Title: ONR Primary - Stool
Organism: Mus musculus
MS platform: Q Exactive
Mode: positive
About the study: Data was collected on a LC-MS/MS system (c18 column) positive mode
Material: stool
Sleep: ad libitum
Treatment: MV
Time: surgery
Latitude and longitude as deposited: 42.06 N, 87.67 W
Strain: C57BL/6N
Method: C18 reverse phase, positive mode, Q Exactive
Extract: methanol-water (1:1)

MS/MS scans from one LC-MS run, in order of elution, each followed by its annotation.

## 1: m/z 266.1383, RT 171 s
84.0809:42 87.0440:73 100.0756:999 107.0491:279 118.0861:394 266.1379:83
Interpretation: Ion formula C14H20NO4+; adduct and structure open. Estimated probability 1.00.
Peak formulas, by exact mass: 266.1379 C14H20NO4+ precursor; 118.0861 C5H12NO2+; 107.0491 C7H7O+; 100.0756 C5H10NO+; 87.0440 C4H7O2+; 84.0809 C5H10N+

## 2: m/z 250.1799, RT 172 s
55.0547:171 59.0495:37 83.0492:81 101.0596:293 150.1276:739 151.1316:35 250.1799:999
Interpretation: Ion formula C15H24NO2+; adduct and structure open. Estimated probability 1.00.
Peak formulas, by exact mass: 250.1799 C15H24NO2+ precursor; 150.1276 C10H16N+; 101.0596 C5H9O2+; 83.0492 C5H7O+; 59.0495 C3H7O+; 55.0547 C4H7+

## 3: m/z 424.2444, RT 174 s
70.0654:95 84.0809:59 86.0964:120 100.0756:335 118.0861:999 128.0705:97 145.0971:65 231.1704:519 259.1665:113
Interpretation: Ion C21H34N3O6+, likely [M+H]+ of C21H33N3O6; structure open. Estimated probability 0.98.
Peak formulas, by exact mass: 231.1704 C11H23N2O3+; 145.0971 C6H13N2O2+; 128.0705 C6H10NO2+; 118.0861 C5H12NO2+; 100.0756 C5H10NO+; 86.0964 C5H12N+; 84.0809 C5H10N+; 70.0654 C4H8N+

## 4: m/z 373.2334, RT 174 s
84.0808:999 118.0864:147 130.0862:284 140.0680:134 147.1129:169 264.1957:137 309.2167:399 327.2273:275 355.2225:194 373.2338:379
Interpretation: Ion C18H33N2O6+, likely [M+H]+ of C18H32N2O6; structure open. Estimated probability 0.73.
Peak formulas, by exact mass: 373.2338 C18H33N2O6+ precursor; 355.2225 C18H31N2O5+; 327.2273 C17H31N2O4+; 309.2167 C17H29N2O3+; 264.1957 C16H26NO2+; 147.1129 C6H15N2O2+; 130.0862 C6H12NO2+; 118.0864 C5H12NO2+; 84.0808 C5H10N+

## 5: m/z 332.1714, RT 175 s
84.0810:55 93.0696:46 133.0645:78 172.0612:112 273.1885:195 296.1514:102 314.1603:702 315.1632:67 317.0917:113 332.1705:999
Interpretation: Level 4: C16H21N5O3 | [M+H]+.
Peak formulas, by exact mass: 332.1705 C16H22N5O3+ precursor; 314.1603 C16H20N5O2+; 296.1514 C16H18N5O+; 172.0612 C8H6N5+; 133.0645 C9H9O+; 93.0696 C7H9+; 84.0810 C5H10N+

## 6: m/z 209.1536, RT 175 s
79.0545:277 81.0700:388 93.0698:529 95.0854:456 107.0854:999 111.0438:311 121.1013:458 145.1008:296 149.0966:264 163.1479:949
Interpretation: Ion formula C13H21O2+; adduct and structure open. Estimated probability 1.00.
Peak formulas, by exact mass: 163.1479 C12H19+; 149.0966 C10H13O+; 145.1008 C11H13+; 121.1013 C9H13+; 111.0438 C6H7O2+; 107.0854 C8H11+; 95.0854 C7H11+; 93.0698 C7H9+; 81.0700 C6H9+; 79.0545 C6H7+

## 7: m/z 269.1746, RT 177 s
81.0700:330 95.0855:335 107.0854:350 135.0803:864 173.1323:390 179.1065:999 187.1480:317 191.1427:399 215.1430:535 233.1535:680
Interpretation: Ion C15H25O4+, likely [M+H]+ of C15H24O4; structure open. Estimated probability 0.87.
Peak formulas, by exact mass: 233.1535 C15H21O2+; 215.1430 C15H19O+; 191.1427 C13H19O+; 187.1480 C14H19+; 179.1065 C11H15O2+; 173.1323 C13H17+; 135.0803 C9H11O+; 107.0854 C8H11+; 95.0855 C7H11+; 81.0700 C6H9+

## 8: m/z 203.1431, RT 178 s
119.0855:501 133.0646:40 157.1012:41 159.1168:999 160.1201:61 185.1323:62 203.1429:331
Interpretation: Ion formula C14H19O+; adduct and structure open. May be an in-source fragment. Estimated probability 0.99.
Peak formulas, by exact mass: 203.1429 C14H19O+ precursor; 185.1323 C14H17+; 159.1168 C12H15+; 157.1012 C12H13+; 133.0646 C9H9O+; 119.0855 C9H11+

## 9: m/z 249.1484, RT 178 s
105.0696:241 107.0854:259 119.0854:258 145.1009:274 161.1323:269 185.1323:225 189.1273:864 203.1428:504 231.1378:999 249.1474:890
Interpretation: Ion formula C15H21O3+; adduct and structure open. Estimated probability 1.00.
Peak formulas, by exact mass: 249.1474 C15H21O3+ precursor; 231.1378 C15H19O2+; 203.1428 C14H19O+; 189.1273 C13H17O+; 185.1323 C14H17+; 161.1323 C12H17+; 145.1009 C11H13+; 119.0854 C9H11+; 107.0854 C8H11+; 105.0696 C8H9+

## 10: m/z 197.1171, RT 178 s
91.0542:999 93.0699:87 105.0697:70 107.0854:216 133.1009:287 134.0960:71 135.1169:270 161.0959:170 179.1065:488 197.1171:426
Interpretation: Level 3: C11H16O3 | [M+H]+ | Loliolide or isomer | CC1(C)CC(O)CC2(C)OC(=O)C=C12.
Peak formulas, by exact mass: 197.1171 C11H17O3+ precursor; 179.1065 C11H15O2+; 161.0959 C11H13O+; 135.1169 C10H15+; 133.1009 C10H13+; 107.0854 C8H11+; 105.0697 C8H9+; 93.0699 C7H9+; 91.0542 C7H7+

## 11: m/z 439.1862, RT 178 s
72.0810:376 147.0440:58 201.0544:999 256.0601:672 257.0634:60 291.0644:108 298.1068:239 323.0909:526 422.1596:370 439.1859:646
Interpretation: Ion formula probably C24H27N2O6+. Estimated probability 0.88.
Peak formulas, by exact mass: 439.1859 C24H27N2O6+ precursor; 422.1596 C24H24NO6+; 323.0909 C19H15O5+; 298.1068 C17H16NO4+; 291.0644 C18H11O4+; 256.0601 C14H10NO4+; 201.0544 C12H9O3+; 147.0440 C9H7O2+; 72.0810 C4H10N+

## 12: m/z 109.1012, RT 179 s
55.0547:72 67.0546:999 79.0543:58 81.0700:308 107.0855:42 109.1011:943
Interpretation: Ion formula C8H13+; adduct and structure open. Estimated probability 1.00.
Peak formulas, by exact mass: 109.1011 C8H13+ precursor; 81.0700 C6H9+; 79.0543 C6H7+; 67.0546 C5H7+; 55.0547 C4H7+

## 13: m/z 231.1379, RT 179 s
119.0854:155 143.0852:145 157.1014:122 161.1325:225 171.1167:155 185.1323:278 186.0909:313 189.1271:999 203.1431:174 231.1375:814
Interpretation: Ion formula C15H19O2+; adduct and structure open. Estimated probability 1.00.
Peak formulas, by exact mass: 231.1375 C15H19O2+ precursor; 203.1431 C14H19O+; 189.1271 C13H17O+; 185.1323 C14H17+; 171.1167 C13H15+; 161.1325 C12H17+; 157.1014 C12H13+; 143.0852 C11H11+; 119.0854 C9H11+

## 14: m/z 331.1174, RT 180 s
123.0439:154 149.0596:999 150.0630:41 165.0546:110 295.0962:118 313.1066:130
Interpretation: Ion C18H19O6+, likely [M+H]+ of C18H18O6; structure open. Estimated probability 0.99.
Peak formulas, by exact mass: 313.1066 C18H17O5+; 295.0962 C18H15O4+; 165.0546 C9H9O3+; 149.0596 C9H9O2+; 123.0439 C7H7O2+
Structure candidates for C18H18O6 [M+H]+, most likely first: 3,4-bis[(3,4-dihydroxyphenyl)methyl]oxolan-2-one, O=C1OCC(Cc2ccc(O)c(O)c2)C1Cc1ccc(O)c(O)c1: 0.13; O=C1OCC(Cc2cc(O)cc(O)c2)C1Cc1cc(O)cc(O)c1 (in silico): 0.06; other: 0.81

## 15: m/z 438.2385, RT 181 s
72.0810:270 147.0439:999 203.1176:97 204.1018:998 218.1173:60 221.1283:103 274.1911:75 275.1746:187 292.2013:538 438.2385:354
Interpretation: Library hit: Dicoumaroyl Spermidine; C25H31N3O4; [M+H]+; c1cc(C=CC(=O)NCCCCNCCCNC(=O)C=Cc2ccc(O)cc2)ccc1O.
Peak formulas, by exact mass: 438.2385 C25H32N3O4+ precursor; 292.2013 C16H26N3O2+; 275.1746 C16H23N2O2+; 274.1911 C16H24N3O+; 221.1283 C12H17N2O2+ (*NCCCNC(=O)C=Cc1ccc(O)cc1); 204.1018 C12H14NO2+ (*CCCNC(=O)C=Cc1ccc(O)cc1); 203.1176 C12H15N2O+; 147.0439 C9H7O2+ coumaroyl acylium; 72.0810 C4H10N+

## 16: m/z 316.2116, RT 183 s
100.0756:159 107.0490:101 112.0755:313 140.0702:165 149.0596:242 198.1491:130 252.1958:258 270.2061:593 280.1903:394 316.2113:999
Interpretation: Ion C16H30NO5+, likely [M+H]+ of C16H29NO5; structure open. Estimated probability 0.95.
Peak formulas, by exact mass: 316.2113 C16H30NO5+ precursor; 280.1903 C16H26NO3+; 270.2061 C15H28NO3+; 252.1958 C15H26NO2+; 198.1491 C11H20NO2+; 149.0596 C9H9O2+; 140.0702 C7H10NO2+; 112.0755 C6H10NO+; 107.0490 C7H7O+; 100.0756 C5H10NO+

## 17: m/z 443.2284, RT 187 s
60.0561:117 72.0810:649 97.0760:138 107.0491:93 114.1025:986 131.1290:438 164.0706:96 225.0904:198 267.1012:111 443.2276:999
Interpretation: Ion C23H31N4O5+, likely [M+H]+ of C23H30N4O5; structure open. Estimated probability 0.99.
Peak formulas, by exact mass: 443.2276 C23H31N4O5+ precursor; 267.1012 C17H15O3+; 225.0904 C15H13O2+; 164.0706 C9H10NO2+; 131.1290 C5H15N4+; 114.1025 C5H12N3+; 107.0491 C7H7O+; 97.0760 C5H9N2+; 72.0810 C4H10N+

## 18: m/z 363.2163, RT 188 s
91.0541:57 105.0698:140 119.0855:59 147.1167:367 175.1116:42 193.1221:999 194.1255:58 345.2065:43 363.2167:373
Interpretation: Ion formula C21H31O5+; adduct and structure open. Estimated probability 0.99.
Peak formulas, by exact mass: 363.2167 C21H31O5+ precursor; 345.2065 C21H29O4+; 193.1221 C12H17O2+; 175.1116 C12H15O+; 147.1167 C11H15+; 119.0855 C9H11+; 105.0698 C8H9+; 91.0541 C7H7+

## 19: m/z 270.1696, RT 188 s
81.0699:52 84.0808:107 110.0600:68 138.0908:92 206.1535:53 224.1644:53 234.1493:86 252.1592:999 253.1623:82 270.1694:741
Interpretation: Ion formula C14H24NO4+; adduct and structure open. Estimated probability 1.00.
Peak formulas, by exact mass: 270.1694 C14H24NO4+ precursor; 252.1592 C14H22NO3+; 234.1493 C14H20NO2+; 224.1644 C13H22NO2+; 206.1535 C13H20NO+; 138.0908 C8H12NO+; 110.0600 C6H8NO+; 84.0808 C5H10N+; 81.0699 C6H9+
Structure candidates for C14H23NO4 [M+H]+, most likely first: O=C(O)CCCCCCCC(=O)C=CC=NCCO: 0.14; CCCCCCCC(O)=C1C(=O)C(CCO)N=C1O (in silico): 0.03; other: 0.83

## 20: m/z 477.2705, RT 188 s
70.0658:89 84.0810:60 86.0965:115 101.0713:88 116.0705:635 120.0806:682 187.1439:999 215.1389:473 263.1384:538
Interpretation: Ion C24H37N4O6+, likely [M+H]+ of C24H36N4O6; structure open. Estimated probability 1.00.
Peak formulas, by exact mass: 263.1384 C14H19N2O3+; 215.1389 C10H19N2O3+; 187.1439 C9H19N2O2+; 120.0806 C8H10N+; 116.0705 C5H10NO2+; 101.0713 C4H9N2O+; 86.0965 C5H12N+; 84.0810 C5H10N+; 70.0658 C4H8N+
Structure candidates for C24H36N4O6 [M+H]+, most likely first: CCC(C)C(NC(=O)C(N)C(C)O)C(=O)NC(Cc1ccccc1)C(=O)N1CCCC1C(=O)O (in silico): 0.19; CC(C)CC(NC(=O)C(N)C(C)O)C(=O)NC(Cc1ccccc1)C(=O)N1CCCC1C(=O)O (in silico): 0.03; other: 0.78

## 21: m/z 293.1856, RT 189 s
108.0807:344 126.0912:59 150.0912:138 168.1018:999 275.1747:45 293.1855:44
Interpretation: Ion formula C16H25N2O3+; adduct and structure open. Estimated probability 0.98.
Peak formulas, by exact mass: 293.1855 C16H25N2O3+ precursor; 275.1747 C16H23N2O2+; 168.1018 C9H14NO2+; 150.0912 C9H12NO+; 126.0912 C7H12NO+; 108.0807 C7H10N+

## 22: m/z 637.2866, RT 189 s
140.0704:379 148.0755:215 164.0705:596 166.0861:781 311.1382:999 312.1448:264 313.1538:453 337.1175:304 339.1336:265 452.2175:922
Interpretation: Ion C33H41N4O9+, likely [M+H]+ of C33H40N4O9; structure open. Estimated probability 0.91.
Peak formulas, by exact mass: 452.2175 C25H30N3O5+; 339.1336 C19H19N2O4+; 337.1175 C19H17N2O4+; 313.1538 C18H21N2O3+; 312.1448 C15H22NO6+; 311.1382 C18H19N2O3+; 166.0861 C9H12NO2+; 164.0705 C9H10NO2+; 148.0755 C9H10NO+; 140.0704 C7H10NO2+
Structure candidates for C33H40N4O9 [M+H]+, most likely first: CC1=C(CCC(=O)O)C(=Cc2[nH]c(CC3NC(=O)C(C(O)CO)=C3C)c(C)c2CCC(=O)O)N=C1C=C1NC(=O)C(C)=C1CCO (in silico): 0.06; Cc1c(C=O)[nH]c(Cc2[nH]c3c(c2C)C(=O)C(C(=O)O)C3c2[nH]c(CC3NC(=O)C(CO)C3C)c(C)c2CCC(=O)O)c1CCO (in silico): 0.05; other: 0.89

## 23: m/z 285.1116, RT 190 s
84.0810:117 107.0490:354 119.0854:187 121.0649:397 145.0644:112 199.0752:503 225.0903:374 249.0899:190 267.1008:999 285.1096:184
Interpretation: The ion is best explained as C17H17O4+.
Peak formulas, by exact mass: 285.1096 C17H17O4+ precursor; 267.1008 C17H15O3+; 249.0899 C17H13O2+; 225.0903 C15H13O2+; 199.0752 C13H11O2+; 145.0644 C10H9O+; 121.0649 C8H9O+; 119.0854 C9H11+; 107.0490 C7H7O+

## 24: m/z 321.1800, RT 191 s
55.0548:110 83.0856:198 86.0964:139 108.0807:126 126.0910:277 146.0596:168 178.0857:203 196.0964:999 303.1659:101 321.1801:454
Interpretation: Ion formula probably C17H25N2O4+. Estimated probability 0.81.
Peak formulas, by exact mass: 321.1801 C17H25N2O4+ precursor; 196.0964 C10H14NO3+; 178.0857 C10H12NO2+; 146.0596 C9H8NO+; 126.0910 C7H12NO+; 108.0807 C7H10N+; 86.0964 C5H12N+; 83.0856 C6H11+; 55.0548 C4H7+

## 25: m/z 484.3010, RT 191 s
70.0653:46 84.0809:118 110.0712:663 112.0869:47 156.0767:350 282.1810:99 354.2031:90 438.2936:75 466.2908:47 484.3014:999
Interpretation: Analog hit: a known compound | CCCCCCCCCCCC(=O)NC(Cc1c[nH]cn1)C(=O)O | [M+H]+ | delta +146.0579 | +C6H10O4. That gives C24H41N3O7 ([M+H]+). The scaffold is a hypothesis.
Peak formulas, by exact mass: 484.3014 C24H42N3O7+ precursor; 466.2908 C24H40N3O6+; 156.0767 C6H10N3O2+; 112.0869 C5H10N3+; 110.0712 C5H8N3+

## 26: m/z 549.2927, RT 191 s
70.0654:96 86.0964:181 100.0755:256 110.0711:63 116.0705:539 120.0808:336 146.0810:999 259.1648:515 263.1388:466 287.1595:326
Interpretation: Ion formula C27H41N4O8+; adduct and structure open. Class: Carboxylic acids and derivatives. Estimated probability 0.98.
Peak formulas, by exact mass: 287.1595 C13H23N2O5+; 263.1388 C14H19N2O3+; 259.1648 C12H23N2O4+; 146.0810 C6H12NO3+; 120.0808 C8H10N+; 116.0705 C5H10NO2+; 110.0711 C5H8N3+; 100.0755 C5H10NO+; 86.0964 C5H12N+; 70.0654 C4H8N+

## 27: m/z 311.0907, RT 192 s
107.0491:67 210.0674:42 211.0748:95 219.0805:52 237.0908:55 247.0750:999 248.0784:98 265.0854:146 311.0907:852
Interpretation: Ion C18H15O5+, likely [M+H]+ of C18H14O5; structure open. Estimated probability 0.97.
Peak formulas, by exact mass: 311.0907 C18H15O5+ precursor; 265.0854 C17H13O3+; 247.0750 C17H11O2+; 237.0908 C16H13O2+; 219.0805 C16H11O+; 211.0748 C14H11O2+; 107.0491 C7H7O+

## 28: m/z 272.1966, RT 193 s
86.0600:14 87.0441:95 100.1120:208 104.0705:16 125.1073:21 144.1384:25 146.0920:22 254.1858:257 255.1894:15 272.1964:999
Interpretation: Ion formula probably C13H26N3O3+. Estimated probability 0.82.
Peak formulas, by exact mass: 272.1964 C13H26N3O3+ precursor; 254.1858 C13H24N3O2+; 146.0920 C5H12N3O2+; 144.1384 C8H18NO+; 125.1073 C7H13N2+; 104.0705 C4H10NO2+; 100.1120 C6H14N+; 87.0441 C4H7O2+; 86.0600 C4H8NO+

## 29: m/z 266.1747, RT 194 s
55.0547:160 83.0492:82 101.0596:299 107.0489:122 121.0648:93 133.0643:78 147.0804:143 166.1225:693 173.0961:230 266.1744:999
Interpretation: Ion formula C15H24NO3+; adduct and structure open. Estimated probability 0.98.
Peak formulas, by exact mass: 266.1744 C15H24NO3+ precursor; 173.0961 C12H13O+; 166.1225 C10H16NO+; 147.0804 C10H11O+; 133.0643 C9H9O+; 121.0648 C8H9O+; 107.0489 C7H7O+; 101.0596 C5H9O2+; 83.0492 C5H7O+; 55.0547 C4H7+

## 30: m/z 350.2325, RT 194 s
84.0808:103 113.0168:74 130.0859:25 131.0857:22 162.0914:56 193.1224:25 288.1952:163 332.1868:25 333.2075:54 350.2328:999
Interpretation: Ion formula C20H32NO4+; adduct and structure open. Estimated probability 0.96.
Peak formulas, by exact mass: 350.2328 C20H32NO4+ precursor; 288.1952 C18H26NO2+; 193.1224 C12H17O2+; 162.0914 C10H12NO+; 131.0857 C10H11+; 130.0859 C6H12NO2+; 84.0808 C5H10N+

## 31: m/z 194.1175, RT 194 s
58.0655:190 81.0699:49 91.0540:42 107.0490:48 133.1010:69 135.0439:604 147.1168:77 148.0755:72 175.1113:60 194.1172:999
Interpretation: Ion formula C11H16NO2+; adduct and structure open. Estimated probability 0.98.
Peak formulas, by exact mass: 194.1172 C11H16NO2+ precursor; 148.0755 C9H10NO+; 135.0439 C8H7O2+; 133.1010 C10H13+; 107.0490 C7H7O+; 91.0540 C7H7+; 81.0699 C6H9+; 58.0655 C3H8N+

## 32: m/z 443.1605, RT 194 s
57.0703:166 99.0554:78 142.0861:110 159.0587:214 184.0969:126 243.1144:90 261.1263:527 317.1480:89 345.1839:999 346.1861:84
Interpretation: Ion C16H32N2O8PS+, likely [M+H]+ of C16H31N2O8PS; structure open. Estimated probability 0.91.
Peak formulas, by exact mass: 345.1839 C16H29N2O4S+; 317.1480 C10H26N2O7P+; 261.1263 C11H21N2O3S+; 243.1144 C12H20O3P+; 184.0969 C9H14NO3+; 159.0587 C6H11N2OS+; 142.0861 C7H12NO2+; 99.0554 C4H7N2O+; 57.0703 C4H9+

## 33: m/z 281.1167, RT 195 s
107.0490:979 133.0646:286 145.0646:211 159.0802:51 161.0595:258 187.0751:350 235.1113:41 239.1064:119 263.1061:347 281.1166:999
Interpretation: Ion formula C18H17O3+; adduct and structure open. Estimated probability 1.00.
Peak formulas, by exact mass: 281.1166 C18H17O3+ precursor; 263.1061 C18H15O2+; 239.1064 C16H15O2+; 235.1113 C17H15O+; 187.0751 C12H11O2+; 161.0595 C10H9O2+; 159.0802 C11H11O+; 145.0646 C10H9O+; 133.0646 C9H9O+; 107.0490 C7H7O+

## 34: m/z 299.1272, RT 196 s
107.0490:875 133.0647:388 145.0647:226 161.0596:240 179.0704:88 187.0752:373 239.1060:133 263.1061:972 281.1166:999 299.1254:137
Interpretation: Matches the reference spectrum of Enterolactone. Formula C18H18O4, ion [M+H]+, structure O=C1OCC(Cc2cccc(O)c2)C1Cc1cccc(O)c1.
Peak formulas, by exact mass: 299.1254 C18H19O4+ precursor; 281.1166 C18H17O3+; 263.1061 C18H15O2+; 239.1060 C16H15O2+; 187.0752 C12H11O2+; 179.0704 C10H11O3+; 161.0596 C10H9O2+; 145.0647 C10H9O+; 133.0647 C9H9O+; 107.0490 C7H7O+ (*Cc1cccc(O)c1)

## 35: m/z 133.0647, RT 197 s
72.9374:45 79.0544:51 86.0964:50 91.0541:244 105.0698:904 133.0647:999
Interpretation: Ion formula C9H9O+; adduct and structure open. Estimated probability 1.00.
Peak formulas, by exact mass: 133.0647 C9H9O+ precursor; 105.0698 C8H9+; 91.0541 C7H7+; 79.0544 C6H7+

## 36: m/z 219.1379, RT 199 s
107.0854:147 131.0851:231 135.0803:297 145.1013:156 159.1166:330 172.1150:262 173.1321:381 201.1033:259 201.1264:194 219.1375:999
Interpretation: The ion is best explained as C14H19O2+.
Peak formulas, by exact mass: 219.1375 C14H19O2+ precursor; 201.1264 C14H17O+; 173.1321 C13H17+; 159.1166 C12H15+; 145.1013 C11H13+; 135.0803 C9H11O+; 131.0851 C10H11+; 107.0854 C8H11+

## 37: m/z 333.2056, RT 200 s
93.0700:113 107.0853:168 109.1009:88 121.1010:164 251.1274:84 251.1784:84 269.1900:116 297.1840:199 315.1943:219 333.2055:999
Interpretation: Ion formula C20H29O4+; adduct and structure open. Estimated probability 1.00.
Peak formulas, by exact mass: 333.2055 C20H29O4+ precursor; 315.1943 C20H27O3+; 297.1840 C20H25O2+; 269.1900 C19H25O+; 251.1784 C19H23+; 251.1274 C14H19O4+; 121.1010 C9H13+; 109.1009 C8H13+; 107.0853 C8H11+; 93.0700 C7H9+

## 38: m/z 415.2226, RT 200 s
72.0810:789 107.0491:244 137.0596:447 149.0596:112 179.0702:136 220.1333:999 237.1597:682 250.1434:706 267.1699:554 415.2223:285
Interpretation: Ion C23H31N2O5+, likely [M+H]+ of C23H30N2O5; structure open. Class: Phenols. Estimated probability 1.00.
Peak formulas, by exact mass: 415.2223 C23H31N2O5+ precursor; 267.1699 C14H23N2O3+; 250.1434 C14H20NO3+; 237.1597 C13H21N2O2+; 220.1333 C13H18NO2+; 179.0702 C10H11O3+; 149.0596 C9H9O2+; 137.0596 C8H9O2+; 107.0491 C7H7O+; 72.0810 C4H10N+
Structure candidates for C23H30N2O5 [M+H]+, most likely first: COc1cc(CCC(=O)NCCCCNC(=O)CCc2ccc(O)cc2)ccc1O (in silico): 0.21; other: 0.79
